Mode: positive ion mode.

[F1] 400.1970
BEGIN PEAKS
Masse 93.070, Int. 18.4 C7H9+
Masse 95.050, Int. 18.0 C6H7O+
Masse 107.086, Int. 19.1 C8H11+
Masse 109.065, Int. 18.1 C7H9O+
Masse 119.086, Int. 18.1 C9H11+
Masse 123.081, Int. 16.3 C8H11O+
Masse 145.102, Int. 19.7
Masse 157.101, Int. 19.0 C12H13+
Masse 161.096, Int. 19.5 C11H13O+
Masse 171.117, Int. 18.8 C13H15+
Masse 173.096, Int. 17.2 C12H13O+
Masse 217.123, Int. 19.2 C14H17O2+
Masse 229.122, Int. 15.8
Masse 231.139, Int. 19.9 C15H19O2+
Masse 241.124, Int. 18.8 C16H17O2+
Masse 245.118, Int. 17.8
Masse 255.138, Int. 16.3 C17H19O2+
Masse 259.134, Int. 26.6 C16H19O3+
Masse 273.149, Int. 26.0 C17H21O3+
Masse 287.129, Int. 32.9 C17H19O4+
Masse 287.165, Int. 17.1 C18H23O3+
Masse 291.126, Int. 17.4
Masse 291.160, Int. 16.3 C17H23O4+
Masse 301.144, Int. 31.0 C18H21O4+ (CH9NO4 lost)
Masse 305.139, Int. 41.1 C17H21O5+ (C2H9NO3 lost)
Masse 315.123, Int. 17.3 C18H19O5+ (CH11NO3 lost)
Masse 319.155, Int. 46.9 C18H23O5+ (CH7NO3 lost)
Masse 323.150, Int. 19.5 C17H23O6+ (C2H7NO2 lost)
Masse 333.134, Int. 28.8 C18H21O6+ (CH9NO2 lost)
Masse 337.165, Int. 46.0 C18H25O6+ (CH5NO2 lost)
Masse 347.149, Int. 51.3 C19H23O6+ (2 H2O + NH3 lost)
Masse 347.186, Int. 30.9
Masse 351.145, Int. 39.1 C18H23O7+ (CH7NO lost)
Masse 365.160, Int. 100.0 C19H25O7+ (H2O + NH3 lost)
Masse 365.198, Int. 28.6
Masse 383.170, Int. 63.9 C19H27O8+ (NH3 lost)
END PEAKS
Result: Likely formula C19H26O8 ([M+NH4]+, ion C19H30NO8+). tR 356 s.

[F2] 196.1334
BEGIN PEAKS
Masse 79.055, Int. 1.8
Masse 81.070, Int. 1.1
Masse 91.055, Int. 2.9 C7H7+
Masse 94.065, Int. 1.5
Masse 95.086, Int. 2.2
Masse 105.070, Int. 4.2 C8H9+ (C3H9NO2 lost)
Masse 107.073, Int. 1.3
Masse 107.086, Int. 4.0
Masse 108.081, Int. 1.8
Masse 109.102, Int. 1.9
Masse 110.060, Int. 1.2
Masse 118.065, Int. 3.4 C8H8N+ (C3H10O2 lost)
Masse 122.097, Int. 4.3
Masse 133.065, Int. 3.6
Masse 135.104, Int. 1.5
Masse 136.076, Int. 3.6 C8H10NO+ (C3H8O lost)
Masse 136.084, Int. 1.1
Masse 146.060, Int. 1.2
Masse 150.091, Int. 15.6 C9H12NO+ (C2H6O lost)
Masse 150.127, Int. 3.8
Masse 152.107, Int. 2.7
Masse 163.099, Int. 1.9
Masse 164.071, Int. 29.7
Masse 164.107, Int. 2.1
Masse 178.123, Int. 100.0 C11H16NO+ (H2O lost)
Masse 182.082, Int. 1.6
Masse 196.133, Int. 55.6 C11H18NO2+ (precursor)
END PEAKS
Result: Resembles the [M+H]+ spectrum of Dimetofrine (CNCC(O)c1cc(OC)c(O)c(OC)c1, m/z 228.1230); the precursor differs by -O2. Ion C11H18NO2+, neutral C11H17NO2. Treat the relationship as a lead only. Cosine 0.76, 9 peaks. tR 357 s.

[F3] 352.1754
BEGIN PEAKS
Masse 81.071, Int. 7.8 C6H9+
Masse 107.086, Int. 8.3 C8H11+
Masse 119.086, Int. 11.3 C9H11+
Masse 124.076, Int. 10.9
Masse 133.102, Int. 8.0
Masse 145.101, Int. 9.6
Masse 156.102, Int. 11.6 C8H14NO2+
Masse 159.117, Int. 9.2 C12H15+
Masse 168.048, Int. 10.0
Masse 171.117, Int. 10.1 C13H15+
Masse 183.117, Int. 8.1 C14H15+
Masse 185.133, Int. 8.6 C14H17+
Masse 187.112, Int. 9.4 C13H15O+
Masse 215.107, Int. 10.4 C14H15O2+
Masse 229.122, Int. 16.2 C15H17O2+
Masse 243.138, Int. 19.5 C16H19O2+
Masse 245.153, Int. 9.1
Masse 257.117, Int. 10.6
Masse 271.134, Int. 23.9 C17H19O3+ (CH7NO3 lost)
Masse 271.169, Int. 14.2
Masse 273.149, Int. 10.7 C17H21O3+ (CH5NO3 lost)
Masse 275.129, Int. 13.4 C16H19O4+ (C2H7NO2 lost)
Masse 289.144, Int. 33.1 C17H21O4+ (CH5NO2 lost)
Masse 299.128, Int. 16.2 C18H19O4+ (2 H2O + NH3 lost)
Masse 299.164, Int. 15.2
Masse 302.140, Int. 8.8 C17H20NO4+ (CH6O2 lost)
Masse 303.122, Int. 8.8
Masse 316.192, Int. 8.9
Masse 317.139, Int. 57.4 C18H21O5+ (H2O + NH3 lost)
Masse 317.175, Int. 32.5
Masse 320.150, Int. 16.5 C17H22NO5+ (CH4O lost)
Masse 334.166, Int. 18.1 C18H24NO5+ (H2O lost)
Masse 334.202, Int. 9.5
Masse 335.150, Int. 100.0 C18H23O6+ (NH3 lost)
Masse 335.186, Int. 27.0
Masse 352.176, Int. 49.2 C18H26NO6+ (precursor)
END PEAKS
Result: Ion formula C18H26NO6+; adduct and structure open. tR 357 s.

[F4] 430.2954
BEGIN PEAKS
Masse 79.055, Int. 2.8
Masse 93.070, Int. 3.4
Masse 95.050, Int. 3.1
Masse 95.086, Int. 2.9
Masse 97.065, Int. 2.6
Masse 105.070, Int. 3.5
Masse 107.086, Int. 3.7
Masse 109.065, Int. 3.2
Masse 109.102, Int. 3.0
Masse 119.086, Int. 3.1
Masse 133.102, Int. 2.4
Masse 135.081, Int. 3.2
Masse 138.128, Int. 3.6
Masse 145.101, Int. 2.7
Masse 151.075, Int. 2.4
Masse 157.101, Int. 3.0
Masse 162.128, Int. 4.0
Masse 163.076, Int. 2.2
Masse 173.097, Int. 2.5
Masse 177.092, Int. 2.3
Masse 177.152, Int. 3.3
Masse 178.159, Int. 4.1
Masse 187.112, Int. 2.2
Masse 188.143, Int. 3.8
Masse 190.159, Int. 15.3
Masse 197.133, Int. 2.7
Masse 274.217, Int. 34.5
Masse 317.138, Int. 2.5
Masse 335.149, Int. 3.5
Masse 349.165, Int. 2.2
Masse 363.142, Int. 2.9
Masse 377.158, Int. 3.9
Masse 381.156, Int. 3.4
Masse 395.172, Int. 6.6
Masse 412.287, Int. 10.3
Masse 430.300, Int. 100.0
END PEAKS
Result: No confident match or formula. tR 358 s.

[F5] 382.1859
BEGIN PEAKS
Masse 131.086, Int. 11.6 C10H11+
Masse 133.102, Int. 21.4
Masse 157.101, Int. 13.6 C12H13+
Masse 168.065, Int. 13.9 C8H10NO3+
Masse 171.117, Int. 13.8 C13H15+
Masse 199.112, Int. 11.6 C14H15O+
Masse 213.128, Int. 12.1 C15H17O+
Masse 217.123, Int. 12.1 C14H17O2+
Masse 227.107, Int. 12.5
Masse 229.123, Int. 12.3 C15H17O2+
Masse 231.138, Int. 11.2
Masse 239.127, Int. 12.6
Masse 241.122, Int. 20.6 C16H17O2+
Masse 243.138, Int. 12.0 C16H19O2+
Masse 255.138, Int. 14.4 C17H19O2+
Masse 257.153, Int. 12.8
Masse 259.133, Int. 16.3 C16H19O3+
Masse 269.118, Int. 17.9 C17H17O3+
Masse 273.149, Int. 15.6 C17H21O3+
Masse 283.133, Int. 12.7 C18H19O3+ (CH9NO4 lost)
Masse 283.169, Int. 11.7
Masse 287.128, Int. 24.1 C17H19O4+ (C2H9NO3 lost)
Masse 287.165, Int. 11.4 C18H23O3+ (CH5NO4 lost)
Masse 301.143, Int. 40.0 C18H21O4+ (CH7NO3 lost)
Masse 301.180, Int. 12.6
Masse 305.139, Int. 20.1 C17H21O5+ (C2H7NO2 lost)
Masse 315.123, Int. 14.6 C18H19O5+ (CH9NO2 lost)
Masse 319.154, Int. 46.5
Masse 329.138, Int. 30.9
Masse 329.175, Int. 26.1
Masse 333.134, Int. 19.9 C18H21O6+ (CH7NO lost)
Masse 347.149, Int. 98.1 C19H23O6+ (H2O + NH3 lost)
Masse 347.186, Int. 28.1
Masse 364.176, Int. 12.0 C19H26NO6+ (H2O lost)
Masse 365.160, Int. 100.0 C19H25O7+ (NH3 lost)
Masse 365.198, Int. 20.6
END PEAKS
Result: Likely formula C19H24O7 ([M+NH4]+, ion C19H28NO7+). tR 355 s.

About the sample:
Source given for the study: environmental samples
MS platform: Q Exactive
Preparation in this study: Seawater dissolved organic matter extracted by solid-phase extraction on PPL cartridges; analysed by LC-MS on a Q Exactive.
Material: seawater dissolved organic matter
Setting: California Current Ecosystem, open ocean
Extract: solid-phase extraction, PPL cartridge
Project: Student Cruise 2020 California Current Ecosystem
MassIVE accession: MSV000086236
